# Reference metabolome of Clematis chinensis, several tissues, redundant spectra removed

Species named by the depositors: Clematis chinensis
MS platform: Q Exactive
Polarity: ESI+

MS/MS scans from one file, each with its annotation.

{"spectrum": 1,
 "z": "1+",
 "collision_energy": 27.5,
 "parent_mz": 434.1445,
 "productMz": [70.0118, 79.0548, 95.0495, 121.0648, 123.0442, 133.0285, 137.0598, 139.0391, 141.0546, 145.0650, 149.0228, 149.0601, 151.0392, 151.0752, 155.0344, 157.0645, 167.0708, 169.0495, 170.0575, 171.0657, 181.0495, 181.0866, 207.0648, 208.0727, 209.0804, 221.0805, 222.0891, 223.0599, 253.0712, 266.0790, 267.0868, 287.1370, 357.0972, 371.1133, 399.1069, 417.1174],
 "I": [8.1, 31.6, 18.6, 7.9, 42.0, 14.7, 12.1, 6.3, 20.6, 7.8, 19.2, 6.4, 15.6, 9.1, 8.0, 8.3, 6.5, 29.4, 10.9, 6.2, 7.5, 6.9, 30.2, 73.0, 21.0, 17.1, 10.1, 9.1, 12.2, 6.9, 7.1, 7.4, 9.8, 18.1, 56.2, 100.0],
 "assignment": ["", "C6H7+", "C6H7O+", "C8H9O+", "C7H7O2+", "C8H5O2+", "C8H9O2+", "C7H7O3+", "C7H9O3+", "C10H9O+", "C8H5O3+", "C9H9O2+", "C8H7O3+", "C9H11O2+", "C7H7O4+", "C11H9O+", "C9H11O3+", "C8H9O4+", "C8H10O4+•", "C8H11O4+", "C9H9O4+", "C10H13O3+", "C11H11O4+", "C11H12O4+•", "C11H13O4+", "C12H13O4+", "C12H14O4+•", "C11H11O5+", "C12H13O6+ (C9H11NO3 lost)", "", "C13H15O6+ (C8H9NO3 lost)", "", "C19H17O7+ (C2H7NO2 lost)", "C20H19O7+ (CH5NO2 lost)", "C21H19O8+ (H2O + NH3 lost)", "C21H21O9+ (NH3 lost)"]}
Call: Likely formula C21H20O9 ([M+NH4]+, ion C21H24NO9+). (p = 0.94)

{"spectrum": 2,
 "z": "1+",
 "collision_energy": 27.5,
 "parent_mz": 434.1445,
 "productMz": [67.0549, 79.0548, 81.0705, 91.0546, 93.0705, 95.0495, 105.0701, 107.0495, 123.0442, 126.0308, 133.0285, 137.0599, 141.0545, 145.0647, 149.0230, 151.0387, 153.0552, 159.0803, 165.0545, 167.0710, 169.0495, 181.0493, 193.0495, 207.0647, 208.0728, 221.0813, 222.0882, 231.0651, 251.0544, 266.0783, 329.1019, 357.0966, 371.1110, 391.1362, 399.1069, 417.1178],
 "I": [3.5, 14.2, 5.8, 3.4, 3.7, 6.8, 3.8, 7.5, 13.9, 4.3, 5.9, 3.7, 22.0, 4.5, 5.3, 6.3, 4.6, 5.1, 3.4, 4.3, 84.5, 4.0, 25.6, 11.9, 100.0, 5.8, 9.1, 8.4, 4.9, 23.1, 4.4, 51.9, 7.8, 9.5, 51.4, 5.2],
 "assignment": ["", "C6H7+", "C6H9+", "", "", "C6H7O+", "", "C7H7O+", "C7H7O2+", "", "C8H5O2+", "", "C7H9O3+", "C10H9O+", "C8H5O3+", "C8H7O3+", "C8H9O3+", "C11H11O+", "", "C9H11O3+", "C8H9O4+", "C9H9O4+", "C10H9O4+", "C11H11O4+", "C11H12O4+•", "C12H13O4+", "", "C13H11O4+", "C12H11O6+ (C9H13NO3 lost)", "C13H14O6+•", "C18H17O6+ (C3H7NO3 lost)", "C19H17O7+ (C2H7NO2 lost)", "", "", "C21H19O8+ (H2O + NH3 lost)", "C21H21O9+ (NH3 lost)"]}
Call: Ion formula probably C21H24NO9+. (p = 0.83)

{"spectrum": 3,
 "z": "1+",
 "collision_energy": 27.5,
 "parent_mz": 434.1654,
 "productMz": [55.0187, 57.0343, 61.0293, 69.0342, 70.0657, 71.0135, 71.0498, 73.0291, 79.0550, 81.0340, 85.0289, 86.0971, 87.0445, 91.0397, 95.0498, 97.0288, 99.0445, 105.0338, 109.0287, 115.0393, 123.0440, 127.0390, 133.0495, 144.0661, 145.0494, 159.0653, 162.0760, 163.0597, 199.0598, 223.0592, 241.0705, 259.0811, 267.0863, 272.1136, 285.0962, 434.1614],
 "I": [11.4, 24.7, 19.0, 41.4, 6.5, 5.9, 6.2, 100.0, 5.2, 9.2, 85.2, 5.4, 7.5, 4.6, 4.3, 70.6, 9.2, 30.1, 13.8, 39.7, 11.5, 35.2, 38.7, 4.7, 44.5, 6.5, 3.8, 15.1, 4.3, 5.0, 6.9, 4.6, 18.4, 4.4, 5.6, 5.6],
 "assignment": ["C3H3O+", "C3H5O+", "C2H5O2+", "C4H5O+", "", "C3H3O2+", "C4H7O+", "C3H5O2+", "C6H7+", "C5H5O+", "C4H5O2+", "", "C4H7O2+", "C3H7O3+", "C6H7O+", "C5H5O2+", "C5H7O2+", "C7H5O+", "C6H5O2+", "C5H7O3+", "C7H7O2+", "C6H7O3+", "C5H9O4+", "", "C6H9O4+", "C7H11O4+", "", "C6H11O5+", "C9H11O5+", "", "C11H13O6+ (C7H15NO5 lost)", "C11H15O7+ (C7H13NO4 lost)", "C13H15O6+ (C5H13NO5 lost)", "C12H18NO6+ (C6H10O5 lost)", "C13H17O7+ (C5H11NO4 lost)", "precursor"]}
Call: Composition C18H28NO11+; not identified further. Likely class: Organooxygen compounds. (p = 1.00)

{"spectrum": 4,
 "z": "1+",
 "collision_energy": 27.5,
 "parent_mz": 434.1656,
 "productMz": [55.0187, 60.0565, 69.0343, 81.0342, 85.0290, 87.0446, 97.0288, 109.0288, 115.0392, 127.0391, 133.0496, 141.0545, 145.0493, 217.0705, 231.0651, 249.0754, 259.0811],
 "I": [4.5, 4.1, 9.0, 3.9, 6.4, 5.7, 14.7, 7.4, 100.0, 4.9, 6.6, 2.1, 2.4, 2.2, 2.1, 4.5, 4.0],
 "assignment": ["C3H3O+", "", "C4H5O+", "", "C4H5O2+", "C4H7O2+", "C5H5O2+", "C6H5O2+", "C5H7O3+", "C6H7O3+", "C5H9O4+", "", "", "", "", "", "C11H15O7+ (C7H13NO4 lost)"]}
Call: Likely formula C18H24O11 ([M+NH4]+, ion C18H28NO11+). (p = 0.99)

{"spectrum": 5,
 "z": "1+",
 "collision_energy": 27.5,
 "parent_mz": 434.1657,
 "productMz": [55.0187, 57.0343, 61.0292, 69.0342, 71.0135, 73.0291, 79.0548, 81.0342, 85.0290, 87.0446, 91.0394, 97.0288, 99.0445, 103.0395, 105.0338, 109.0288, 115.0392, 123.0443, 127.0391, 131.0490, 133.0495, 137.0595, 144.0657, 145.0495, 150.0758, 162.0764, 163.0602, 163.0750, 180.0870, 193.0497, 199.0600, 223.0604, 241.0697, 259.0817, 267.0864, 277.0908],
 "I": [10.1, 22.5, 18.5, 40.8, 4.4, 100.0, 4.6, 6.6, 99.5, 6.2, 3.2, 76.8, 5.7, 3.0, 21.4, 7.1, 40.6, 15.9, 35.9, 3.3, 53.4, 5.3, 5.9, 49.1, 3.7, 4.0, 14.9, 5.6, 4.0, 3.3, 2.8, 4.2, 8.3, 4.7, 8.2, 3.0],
 "assignment": ["C3H3O+", "C3H5O+", "C2H5O2+", "C4H5O+", "C3H3O2+", "C3H5O2+", "", "C5H5O+", "C4H5O2+", "C4H7O2+", "", "C5H5O2+", "C5H7O2+", "", "C7H5O+", "C6H5O2+", "C5H7O3+", "C7H7O2+", "C6H7O3+", "", "C5H9O4+", "", "", "C6H9O4+", "C5H12NO4+", "", "C6H11O5+", "", "C6H14NO5+", "", "C9H11O5+", "C11H11O5+", "", "C11H15O7+ (C7H13NO4 lost)", "C13H15O6+ (C5H13NO5 lost)", ""]}
Call: Level 3: related to the [M+NH4]+ ion of 2-(4-Methoxyphenyl)ethyl 6-O-alpha-L-arabinopyranosyl-beta-D-glucopyranoside, COc1ccc(CCOC2OC(COC3OCC(O)C(O)C3O)C(O)C(O)C2O)cc1, with -C2H6 (-30.0470 Da). Ion C18H28NO11+, neutral C18H24O11. The formula is firmer than the structure.

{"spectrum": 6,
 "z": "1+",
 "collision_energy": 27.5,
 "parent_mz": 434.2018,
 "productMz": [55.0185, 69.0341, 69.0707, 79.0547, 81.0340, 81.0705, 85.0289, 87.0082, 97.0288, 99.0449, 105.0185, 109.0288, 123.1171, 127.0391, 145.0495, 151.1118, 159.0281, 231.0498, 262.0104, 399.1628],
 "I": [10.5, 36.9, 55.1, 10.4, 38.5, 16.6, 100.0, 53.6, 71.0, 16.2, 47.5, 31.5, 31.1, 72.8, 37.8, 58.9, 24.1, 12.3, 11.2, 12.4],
 "assignment": ["C3H3O+", "C4H5O+", "C5H9+", "C6H7+", "C5H5O+", "C6H9+", "C4H5O2+", "C3H3O3+", "C5H5O2+", "C5H7O2+", "C3H5O4+", "C6H5O2+", "C9H15+", "C6H7O3+", "C6H9O4+", "C10H15O+", "C6H7O5+", "C9H11O7+", "", ""]}
Call: Likely formula C19H28O10 ([M+NH4]+, ion C19H32NO10+). (p = 0.99)

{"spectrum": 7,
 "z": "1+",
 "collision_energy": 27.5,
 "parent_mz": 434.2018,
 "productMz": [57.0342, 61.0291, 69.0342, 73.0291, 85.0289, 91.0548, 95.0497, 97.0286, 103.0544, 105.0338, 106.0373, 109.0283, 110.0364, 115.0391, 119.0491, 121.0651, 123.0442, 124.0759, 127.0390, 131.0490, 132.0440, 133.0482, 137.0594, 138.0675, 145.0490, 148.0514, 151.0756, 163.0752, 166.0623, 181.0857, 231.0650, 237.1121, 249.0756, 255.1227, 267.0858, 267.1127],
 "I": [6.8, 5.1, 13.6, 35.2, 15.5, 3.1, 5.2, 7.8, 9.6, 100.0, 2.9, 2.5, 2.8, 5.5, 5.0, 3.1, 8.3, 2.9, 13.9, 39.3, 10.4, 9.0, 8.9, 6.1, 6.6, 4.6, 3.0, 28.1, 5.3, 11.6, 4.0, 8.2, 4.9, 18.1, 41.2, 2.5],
 "assignment": ["C3H5O+", "C2H5O2+", "C4H5O+", "C3H5O2+", "C4H5O2+", "", "C6H7O+", "C5H5O2+", "C8H7+", "C7H5O+", "", "", "", "C5H7O3+", "C8H7O+", "", "C7H7O2+", "", "C6H7O3+", "C9H7O+", "", "", "C8H9O2+", "", "C6H9O4+", "", "", "C10H11O2+", "", "C10H13O3+", "C13H11O4+", "C13H17O4+ (C6H15NO6 lost)", "", "C13H19O5+ (C6H13NO5 lost)", "", ""]}
Call: Likely formula C19H28O10 ([M+NH4]+, ion C19H32NO10+). (p = 0.98).
Chance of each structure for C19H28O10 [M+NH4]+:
  O=C(OCC1OC(OCCOCCOCCO)C(O)C(O)C1O)c1ccccc1 (in silico) (0.13)
  not listed (0.87)

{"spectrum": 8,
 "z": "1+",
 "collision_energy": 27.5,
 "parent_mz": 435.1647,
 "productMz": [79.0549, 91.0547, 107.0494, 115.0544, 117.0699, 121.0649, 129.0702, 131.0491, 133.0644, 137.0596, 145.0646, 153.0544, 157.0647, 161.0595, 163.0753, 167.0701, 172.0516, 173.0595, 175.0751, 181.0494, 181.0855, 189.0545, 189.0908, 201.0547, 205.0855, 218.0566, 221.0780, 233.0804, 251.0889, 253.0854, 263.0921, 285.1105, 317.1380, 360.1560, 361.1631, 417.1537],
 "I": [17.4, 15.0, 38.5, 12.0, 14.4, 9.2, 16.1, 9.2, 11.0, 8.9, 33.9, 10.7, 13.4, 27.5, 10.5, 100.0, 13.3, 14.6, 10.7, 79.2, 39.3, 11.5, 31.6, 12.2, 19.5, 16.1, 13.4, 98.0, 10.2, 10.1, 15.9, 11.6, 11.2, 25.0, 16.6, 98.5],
 "assignment": ["C6H7+", "C7H7+", "C7H7O+", "C9H7+", "C9H9+", "C8H9O+", "C10H9+", "C9H7O+", "C9H9O+", "C8H9O2+", "C10H9O+", "C8H9O3+", "C11H9O+", "C10H9O2+", "C10H11O2+", "C9H11O3+", "C11H8O2+•", "C11H9O2+", "C11H11O2+", "C9H9O4+", "C10H13O3+", "C11H9O3+", "C12H13O2+", "C12H9O3+", "C12H13O3+", "C12H10O4+•", "", "C13H13O4+", "", "C16H13O3+ (C6H14O6 lost)", "C14H15O5+ (C8H12O4 lost)", "", "C18H21O5+ (C4H6O4 lost)", "C20H24O6+•", "", "C22H25O8+ (H2O lost)"]}
Call: Likely formula C22H26O9 ([M+H]+, ion C22H27O9+). Likely class: Furanoid lignans. (p = 0.94).
Chance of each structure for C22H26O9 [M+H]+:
  Ciwujiatone, COc1cc(C(=O)C2COC(c3cc(OC)c(O)c(OC)c3)C2CO)cc(OC)c1O (0.45)
  not listed (0.55)

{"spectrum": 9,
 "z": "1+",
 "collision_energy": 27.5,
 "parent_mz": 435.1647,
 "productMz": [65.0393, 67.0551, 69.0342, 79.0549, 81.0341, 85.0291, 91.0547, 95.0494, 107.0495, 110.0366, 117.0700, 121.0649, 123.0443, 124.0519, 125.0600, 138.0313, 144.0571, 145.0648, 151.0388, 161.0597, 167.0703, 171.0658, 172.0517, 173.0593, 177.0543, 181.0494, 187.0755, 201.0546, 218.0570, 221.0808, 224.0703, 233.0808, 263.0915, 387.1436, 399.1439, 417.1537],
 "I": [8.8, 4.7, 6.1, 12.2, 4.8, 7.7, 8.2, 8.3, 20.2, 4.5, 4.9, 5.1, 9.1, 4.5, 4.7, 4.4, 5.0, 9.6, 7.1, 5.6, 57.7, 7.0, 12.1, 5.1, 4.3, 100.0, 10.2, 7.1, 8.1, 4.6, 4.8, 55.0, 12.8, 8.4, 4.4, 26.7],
 "assignment": ["C5H5+", "C5H7+", "C4H5O+", "C6H7+", "C5H5O+", "C4H5O2+", "C7H7+", "C6H7O+", "C7H7O+", "", "C9H9+", "C8H9O+", "C7H7O2+", "", "C7H9O2+", "", "", "C10H9O+", "C8H7O3+", "C10H9O2+", "C9H11O3+", "C8H11O4+", "C11H8O2+•", "C11H9O2+", "C10H9O3+", "C9H9O4+", "C12H11O2+", "C12H9O3+", "", "C12H13O4+", "", "C13H13O4+", "C14H15O5+ (C8H12O4 lost)", "C21H23O7+ (CH4O2 lost)", "C22H23O7+ (2 H2O lost)", "C22H25O8+ (H2O lost)"]}
Call: Likely formula C22H26O9 ([M+H]+, ion C22H27O9+). Likely class: Furanoid lignans. (p = 0.98).
Chance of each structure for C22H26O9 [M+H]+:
  Ciwujiatone, COc1cc(C(=O)C2COC(c3cc(OC)c(O)c(OC)c3)C2CO)cc(OC)c1O (0.45)
  not listed (0.55)

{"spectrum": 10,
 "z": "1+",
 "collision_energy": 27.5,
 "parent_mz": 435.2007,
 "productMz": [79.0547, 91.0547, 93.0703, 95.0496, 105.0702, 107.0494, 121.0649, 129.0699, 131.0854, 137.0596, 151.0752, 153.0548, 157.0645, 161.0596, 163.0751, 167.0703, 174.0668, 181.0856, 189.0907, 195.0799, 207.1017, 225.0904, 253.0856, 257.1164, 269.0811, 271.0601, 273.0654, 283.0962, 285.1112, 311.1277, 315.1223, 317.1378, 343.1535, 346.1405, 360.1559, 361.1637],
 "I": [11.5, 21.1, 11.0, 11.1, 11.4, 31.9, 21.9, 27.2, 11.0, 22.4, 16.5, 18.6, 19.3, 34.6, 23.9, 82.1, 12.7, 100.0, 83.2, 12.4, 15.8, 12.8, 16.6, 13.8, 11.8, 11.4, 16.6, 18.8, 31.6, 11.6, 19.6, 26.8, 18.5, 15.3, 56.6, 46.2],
 "assignment": ["C6H7+", "C7H7+", "C7H9+", "C6H7O+", "C8H9+", "C7H7O+", "C8H9O+", "C10H9+", "C10H11+", "C8H9O2+", "C9H11O2+", "C8H9O3+", "C11H9O+", "C10H9O2+", "C10H11O2+", "C9H11O3+", "C11H10O2+•", "C10H13O3+", "C12H13O2+", "C14H11O+", "C12H15O3+", "C15H13O2+", "", "C16H17O3+ (C7H14O5 lost)", "", "", "", "", "C17H17O4+ (C6H14O4 lost)", "", "C18H19O5+ (C5H12O3 lost)", "C18H21O5+ (C5H10O3 lost)", "C20H23O5+ (C3H8O3 lost)", "C19H22O6+•", "C20H24O6+•", "C20H25O6+ (C3H6O2 lost)"]}
Call: Composition C23H31O8+; not identified further. (p = 0.99)

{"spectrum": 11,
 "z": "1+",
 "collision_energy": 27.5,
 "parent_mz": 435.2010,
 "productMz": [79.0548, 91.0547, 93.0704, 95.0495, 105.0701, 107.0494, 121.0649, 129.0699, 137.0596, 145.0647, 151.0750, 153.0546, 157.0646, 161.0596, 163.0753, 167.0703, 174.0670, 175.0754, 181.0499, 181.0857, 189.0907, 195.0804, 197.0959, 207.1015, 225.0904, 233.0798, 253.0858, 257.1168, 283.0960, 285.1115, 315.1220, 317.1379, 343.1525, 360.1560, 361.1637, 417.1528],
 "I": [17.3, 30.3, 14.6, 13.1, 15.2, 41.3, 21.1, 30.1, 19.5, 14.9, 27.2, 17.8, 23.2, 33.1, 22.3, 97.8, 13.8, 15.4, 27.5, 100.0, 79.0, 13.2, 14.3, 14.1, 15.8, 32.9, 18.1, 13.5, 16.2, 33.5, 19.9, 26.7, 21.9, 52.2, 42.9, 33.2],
 "assignment": ["C6H7+", "C7H7+", "C7H9+", "C6H7O+", "C8H9+", "C7H7O+", "C8H9O+", "C10H9+", "C8H9O2+", "C10H9O+", "C9H11O2+", "C8H9O3+", "C11H9O+", "C10H9O2+", "C10H11O2+", "C9H11O3+", "C11H10O2+•", "C11H11O2+", "C9H9O4+", "C10H13O3+", "C12H13O2+", "C14H11O+", "C14H13O+", "C12H15O3+", "C15H13O2+", "", "", "C16H17O3+ (C7H14O5 lost)", "", "C17H17O4+ (C6H14O4 lost)", "C18H19O5+ (C5H12O3 lost)", "C18H21O5+ (C5H10O3 lost)", "", "C20H24O6+•", "C20H25O6+ (C3H6O2 lost)", ""]}
Call: Composition C23H31O8+; not identified further. (p = 0.99)

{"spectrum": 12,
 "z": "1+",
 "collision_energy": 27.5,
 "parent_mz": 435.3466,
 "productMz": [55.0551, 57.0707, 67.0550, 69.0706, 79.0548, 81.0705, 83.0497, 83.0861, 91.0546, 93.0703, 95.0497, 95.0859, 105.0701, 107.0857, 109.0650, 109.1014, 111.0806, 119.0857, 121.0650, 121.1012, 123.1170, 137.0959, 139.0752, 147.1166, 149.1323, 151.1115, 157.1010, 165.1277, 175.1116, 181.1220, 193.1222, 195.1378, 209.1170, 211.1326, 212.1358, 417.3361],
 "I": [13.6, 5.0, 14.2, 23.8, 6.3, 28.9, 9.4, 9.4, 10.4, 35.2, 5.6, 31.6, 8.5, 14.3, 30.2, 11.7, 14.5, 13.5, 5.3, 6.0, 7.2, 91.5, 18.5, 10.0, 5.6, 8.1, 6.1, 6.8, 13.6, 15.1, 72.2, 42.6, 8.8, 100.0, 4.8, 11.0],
 "assignment": ["C4H7+", "C4H9+", "C5H7+", "C5H9+", "C6H7+", "C6H9+", "C5H7O+", "C6H11+", "C7H7+", "C7H9+", "C6H7O+", "C7H11+", "C8H9+", "C8H11+", "C7H9O+", "C8H13+", "C7H11O+", "C9H11+", "C8H9O+", "C9H13+", "C9H15+", "C9H13O+", "C8H11O2+", "C11H15+", "C11H17+", "C10H15O+", "C12H13+", "C11H17O+", "C12H15O+", "C11H17O2+", "C12H17O2+", "C12H19O2+", "C12H17O3+", "C12H19O3+", "", "C27H45O3+ (H2O lost)"]}
Call: Composition C27H47O4+; not identified further. (p = 0.99)
